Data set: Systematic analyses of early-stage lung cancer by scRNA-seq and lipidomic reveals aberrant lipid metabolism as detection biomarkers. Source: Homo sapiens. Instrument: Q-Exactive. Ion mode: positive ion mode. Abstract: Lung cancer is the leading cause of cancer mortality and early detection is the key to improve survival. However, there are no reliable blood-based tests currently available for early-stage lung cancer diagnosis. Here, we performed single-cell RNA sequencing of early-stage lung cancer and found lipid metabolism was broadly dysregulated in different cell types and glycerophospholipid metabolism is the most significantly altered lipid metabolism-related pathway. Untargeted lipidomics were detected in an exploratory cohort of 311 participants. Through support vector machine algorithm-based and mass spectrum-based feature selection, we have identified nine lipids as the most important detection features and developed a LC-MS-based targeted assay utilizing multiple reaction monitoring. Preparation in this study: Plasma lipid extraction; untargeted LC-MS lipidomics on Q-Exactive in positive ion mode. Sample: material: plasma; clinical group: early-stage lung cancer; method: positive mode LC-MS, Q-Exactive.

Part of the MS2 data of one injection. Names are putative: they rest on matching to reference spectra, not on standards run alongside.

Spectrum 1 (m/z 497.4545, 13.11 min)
71.0863:100 C5H11+
57.0708:80 C4H9+
85.1018:74 C6H13+
129.0550:53 C6H9O3+
101.0603:47 C5H9O2+
111.0444:39 C6H7O2+
147.0653:34 C6H11O4+
311.2590:17 C19H35O3+
297.2435:15 C18H33O3+
91.9338:13
99.1173:10 C7H15+
91.9273:7
55.0550:7 C4H7+
89.0603:6
83.0499:4 C5H7O+
113.1326:4 C8H17+
315.2544:4 C18H35O4+
87.0447:3
What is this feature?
Composition C31H61O4+; not identified further. Likely class: Fatty Acyls. Confidence 0.99.

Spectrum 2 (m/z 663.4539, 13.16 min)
495.2667:100 C30H40O4P+
327.0784:60 C18H16O4P+
439.2043:59 C26H32O4P+
383.1415:54 C22H24O4P+
607.3928:52 C38H56O4P+ (loss of C4H8)
663.4545:40 C42H64O4P+ precursor
551.3304:30 C34H48O4P+
496.2713:23
57.0708:17
608.3940:11
440.2079:10
552.3307:9
384.1463:9
91.9304:9
328.0836:7
251.0465:6
55.0301:4
Annotation?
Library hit: Tris(2,4-di-tert-butylphenyl)phosphate; C42H63O4P; [M+H]+; CC(C)(C)c1ccc(OP(=O)(Oc2ccc(C(C)(C)C)cc2C(C)(C)C)Oc2ccc(C(C)(C)C)cc2C(C)(C)C)c(C(C)(C)C)c1. Isomers are not excluded.

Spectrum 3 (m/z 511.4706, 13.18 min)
71.0863:100 C5H11+
57.0708:82 C4H9+
85.1019:65 C6H13+
129.0550:43 C6H9O3+
101.0603:39 C5H9O2+
111.0445:34 C6H7O2+
147.0654:32 C6H11O4+
311.2588:26 C19H35O3+
89.0606:11
91.9341:9
83.0497:8 C5H7O+
99.1172:8 C7H15+
55.0550:8 C4H7+
91.9279:7
237.2217:7 C16H29O+
69.0705:6 C5H9+
329.2691:6 C19H37O4+
133.0862:6
Annotation?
Composition C32H63O4+; not identified further. Likely class: Fatty Acyls. Confidence 0.99.

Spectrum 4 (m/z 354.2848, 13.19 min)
103.0759:100 C5H11O2+
59.0500:20 C3H7O+
87.0447:11 C4H7O2+
175.1331:7 C9H19O3+
104.0792:4
119.0706:3
101.0967:3
163.1330:3
Best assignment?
C17H40NO6+; most likely C17H36O6 as [M+NH4]+. No structure assigned. Likely class: Organooxygen compounds. Confidence 0.95.
Ranked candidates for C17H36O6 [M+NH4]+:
- CCCCOCCOCCOCOCCOCCOCCCC, p=0.42
- other, p=0.58

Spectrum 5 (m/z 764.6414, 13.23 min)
102.1283:100 C6H16N+
236.1494:58 C10H22NO5+
764.6408:41 C46H86NO7+ precursor
500.3954:29 C28H54NO6+
184.0737:29
482.3845:13 C28H52NO5+
60.0816:10
58.0660:8 C3H8N+
144.1020:8 C7H14NO2+
86.0972:7
185.0763:5
501.3979:5
91.9317:5
237.1537:4
125.0001:3
103.1316:3
59.0737:3
What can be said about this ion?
Lipid: DGTS 36:2 (C46H85NO7, [M+H]+). Only the total of carbons and double bonds is known.
